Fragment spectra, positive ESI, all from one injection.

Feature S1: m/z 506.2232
# DOMINANT [50-100%]
195.102 [C11H15O3+]
# MAJOR [20-50%]
133.050 [C5H9O4+],115.039 [C5H7O3+]
# MINOR [5-20%]
207.102 [C12H15O3+],163.075 [C10H11O2+],150.076 [C5H12NO4+],97.029 [C5H5O2+],87.045 [C4H7O2+],85.029 [C4H5O2+],69.034 [C4H5O+]
# TRACE [0-5%]
291.123,273.112,162.076,154.062,145.049,127.039
-> Ion C22H36NO12+, likely [M+NH4]+ of C22H32O12; structure open. Likely class: Organooxygen compounds. RT 289 s.
Candidates for C22H32O12 [M+NH4]+, with the chance of each: C=CCc1cc(OC)c(OC2OC(COC3OCC(O)(CO)C3O)C(O)C(O)C2O)c(OC)c1 (in silico), p=19%; not listed, p=81%

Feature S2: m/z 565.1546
# DOMINANT [50-100%]
271.060 [C15H11O5+]
# MAJOR [20-50%]
529.135 [C26H25O12+ (loss of 2 H2O)],511.119
# MINOR [5-20%]
493.114 [C26H21O10+ (loss of H8O4)],439.102 [C23H19O9+],433.111 [C21H21O10+],427.103 [C22H19O9+],421.092 [C23H17O8+],409.091,397.093 [C21H17O8+],393.096,391.079,379.082,334.819,334.787,325.070 [C18H13O6+],282.835,271.089
# TRACE [0-5%]
465.120 [C25H21O9+],462.847,335.141,82.930
-> Ion C26H29O14+, likely [M+H]+ of C26H28O14; structure open. RT 274 s.

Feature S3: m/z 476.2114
# DOMINANT [50-100%]
133.050 [C5H9O4+],115.039 [C5H7O3+]
# MAJOR [20-50%]
165.091 [C10H13O2+],97.029 [C5H5O2+],87.045 [C4H7O2+]
# MINOR [5-20%]
150.076 [C5H12NO4+],145.050 [C6H9O4+],137.060,127.039 [C6H7O3+],85.029 [C4H5O2+],69.034 [C4H5O+]
# TRACE [0-5%]
277.093 [C11H17O8+],261.112 [C15H17O4+],259.082 [C11H15O7+],243.100,241.070 [C11H13O6+],207.102 [C12H15O3+],201.091,189.091 [C12H13O2+],180.087 [C6H14NO5+],162.076,57.034 [C3H5O+]
-> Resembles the [M+NH4]+ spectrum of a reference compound (CC(C)=CCc1cc(OC2OC(COC3OCC(O)(CO)C3O)C(O)C(O)C2O)ccc1O, m/z 490.2283); the precursor differs by -CH2. 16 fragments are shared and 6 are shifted. Likely C21H30O11, observed as [M+NH4]+. Reads as one CH2 fewer (demethylated form or lower homolog). The formula is firmer than the structure. RT 291 s.

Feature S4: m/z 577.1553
# DOMINANT [50-100%]
541.133 [C27H25O12+ (loss of 2 H2O)],523.124 [C27H23O11+ (loss of 3 H2O)],481.112 [C25H21O10+ (loss of C2H8O4)],457.113 [C23H21O10+],439.102 [C23H19O9+],409.092 [C22H17O8+]
# MAJOR [20-50%]
559.145 [C27H27O13+ (loss of H2O)],511.122 [C26H23O11+ (loss of CH6O3)],505.115 [C27H21O10+ (loss of H8O4)],493.115 [C26H21O10+ (loss of CH8O4)],463.102 [C25H19O9+],427.102 [C22H19O9+],421.091,391.081,337.070 [C19H13O6+],307.060 [C18H11O5+]
# MINOR [5-20%]
475.105 [C26H19O9+],403.081,379.081 [C21H15O7+],349.071 [C20H13O6+],325.071 [C18H13O6+],295.059 [C17H11O5+]
-> Ion formula C27H29O14+; adduct and structure open. RT 280 s.
Candidates for C27H30O15 [M+H-H2O]+, with the chance of each: Vicenin 2, O=c1cc(-c2ccc(O)cc2)oc2c(C3OC(CO)C(O)C(O)C3O)c(O)c(C3OC(CO)C(O)C(O)C3O)c(O)c12, p=20%; O=c1c(-c2ccc(O)cc2)coc2c(C3OC(CO)C(O)C(O)C3O)c(O)c(C3OC(CO)C(O)C(O)C3O)c(O)c12, p=6%; not listed, p=74%

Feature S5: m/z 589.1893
# DOMINANT [50-100%]
589.190 [precursor]
# MAJOR [20-50%]
427.136 [C21H24NaO8+]
# MINOR [5-20%]
365.121 [C16H22NaO8+],351.105 [C15H20NaO8+],334.825,334.789
# TRACE [0-5%]
489.690,230.055 [C11H11NaO4+•],149.887,117.973,71.045
-> Ion C27H34NaO13+, likely [M+Na]+ of C27H34O13; structure open. RT 268 s.

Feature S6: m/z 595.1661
# DOMINANT [50-100%]
287.055 [C15H11O6+]
# MINOR [5-20%]
449.108 [C21H21O11+],271.060 [C15H11O5+],85.029 [C4H5O2+]
# TRACE [0-5%]
71.050
-> Ion formula C27H31O15+; adduct and structure open. Likely class: Flavonoids. RT 266 s.

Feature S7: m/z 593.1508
# DOMINANT [50-100%]
285.039 [C15H9O6+],85.029 [C4H5O2+]
# MAJOR [20-50%]
257.044 [C14H9O5+],129.055 [C6H9O3+]
# MINOR [5-20%]
447.093 [C21H19O11+],147.065 [C6H11O4+]
# TRACE [0-5%]
355.069
-> Ion C27H29O15+, likely [M+H]+ of C27H28O15; structure open. RT 260 s.
Candidates for C27H28O15 [M+H]+, with the chance of each: CC1OC(OCC2OC(Oc3ccc4c(c3)oc3c5ccc(O)c(O)c5oc(=O)c43)C(O)C(O)C2O)C(O)C(O)C1O (in silico), p=9%; CC1OC(OC2C(Oc3ccc4c(c3)oc3c5ccc(O)c(O)c5oc(=O)c43)OC(CO)C(O)C2O)C(O)C(O)C1O (in silico), p=3%; not listed, p=88%

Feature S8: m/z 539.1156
# DOMINANT [50-100%]
539.116 [precursor],377.084 [C16H18NaO9+]
# MINOR [5-20%]
359.074 [C16H16NaO8+],291.068,289.061,288.059,215.053 [C7H12NaO6+],197.042 [C7H10NaO5+],185.021 [C9H6NaO3+],163.039 [C9H7O3+ caffeoyl acylium]
# TRACE [0-5%]
521.105 [C25H22NaO11+ (loss of H2O)],331.078 [C15H16NaO7+],290.064,287.055,179.031 [C7H8NaO4+]
-> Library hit: Isochlorogenic acid A; C25H24O12; [M+Na]+; c1cc(O)c(O)cc1C=CC(=O)OC1CC(O)(C(=O)O)CC(OC(=O)C=Cc2ccc(O)c(O)c2)C1O. Class: Organic oxygen compounds / Organooxygen compounds. RT 293 s.

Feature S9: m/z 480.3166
# DOMINANT [50-100%]
219.174 [C15H23O+],167.143 [C11H19O+],143.107 [C8H15O2+]
# MAJOR [20-50%]
318.069,237.185 [C15H25O2+],133.101 [C10H13+]
# MINOR [5-20%]
317.065,304.053,201.164 [C15H21+],169.123 [C10H17O2+],159.117 [C12H15+],149.132 [C11H17+],147.117 [C11H15+],145.102 [C11H13+],127.111 [C8H15O+],125.096 [C8H13O+],109.102 [C8H13+],95.086 [C7H11+]
# TRACE [0-5%]
161.132 [C12H17+],151.112 [C10H15O+],105.070 [C8H9+],81.071 [C6H9+]
-> Ion C23H46NO9+, likely [M+NH4]+ of C23H42O9; structure open. RT 275 s.

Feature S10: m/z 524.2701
# DOMINANT [50-100%]
195.138 [C12H19O2+],133.050 [C5H9O4+],115.039 [C5H7O3+]
# MAJOR [20-50%]
135.117 [C10H15+],97.029 [C5H5O2+],87.044 [C4H7O2+]
# MINOR [5-20%]
213.147,177.127 [C12H17O+],153.128 [C10H17O+],150.076 [C5H12NO4+],145.050 [C6H9O4+],141.091 [C8H13O2+],139.075 [C8H11O2+],127.039 [C6H7O3+],125.060 [C7H9O2+],85.029 [C4H5O2+],69.034 [C4H5O+]
# TRACE [0-5%]
291.160,277.094,273.149,151.076 [C9H11O2+],57.034
-> Ion C23H42NO12+, likely [M+NH4]+ of C23H38O12; structure open. RT 286 s.
Candidates for C23H38O12 [M+NH4]+, with the chance of each: CCC=CCC1C(CC(=O)O)CCC1OC1OC(COC2OCC(O)(CO)C2O)C(O)C(O)C1O (in silico), p=8%; CCC=CCC1C(CC(=O)O)CCC1OC1OC(CO)C(O)C(O)C1OC1OCC(O)(CO)C1O (in silico), p=4%; not listed, p=88%

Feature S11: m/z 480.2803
# DOMINANT [50-100%]
197.190 [C13H25O+],179.179 [C13H23+],127.039 [C6H7O3+],123.117 [C9H15+],105.019 [C3H5O4+],85.029 [C4H5O2+]
# MAJOR [20-50%]
249.060 [C9H13O8+],231.050 [C9H11O7+],163.039 [C9H7O3+],145.050 [C6H9O4+],137.133 [C10H17+],109.101 [C8H13+],109.029 [C6H5O2+]
# MINOR [5-20%]
304.085,303.084,213.039 [C9H9O6+],159.029 [C6H7O5+],97.102 [C7H13+],97.029 [C5H5O2+],95.086 [C7H11+],87.008 [C3H3O3+],83.086 [C6H11+]
-> Ion C22H42NO10+, likely [M+NH4]+ of C22H38O10; structure open. RT 302 s.

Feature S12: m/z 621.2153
# DOMINANT [50-100%]
621.215 [precursor]
# MAJOR [20-50%]
459.162 [C22H28NaO9+]
# MINOR [5-20%]
395.133,381.116 [C16H22NaO9+],249.072 [C11H14NaO5+],232.070 [C11H13NaO4+•],205.047 [C9H10NaO4+]
# TRACE [0-5%]
480.345,475.035,347.349,344.353,266.061,140.068
-> Ion C28H38NaO14+, likely [M+Na]+ of C28H38O14; structure open. Likely class: Lignan glycosides. RT 255 s.
Candidates for C28H38O14 [M+Na]+, with the chance of each: COc1cc(C=CCO)cc(OC)c1OC(CO)C(O)c1cc(OC)c(OC2OC(CO)C(O)C(O)C2O)c(OC)c1, p=44%; COc1cc(C(O)C(COC2OC(CO)C(O)C(O)C2O)Oc2c(OC)cc(CC=CO)cc2OC)cc(OC)c1O, p=4%; COc1cc(OC(CO)C(O)c2cc(OC)c(OC3OC(CO)C(O)C(O)C3O)c(OC)c2)c(OC)cc1C=CCO, p=4%; not listed, p=48%

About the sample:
Organism or sample type: Chrysanthemum
Acquired on: Orbitrap Fusion
Material: flower
Setting: botanical garden, adult live plants
Project: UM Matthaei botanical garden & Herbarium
Keywords: Plant peptides
Repository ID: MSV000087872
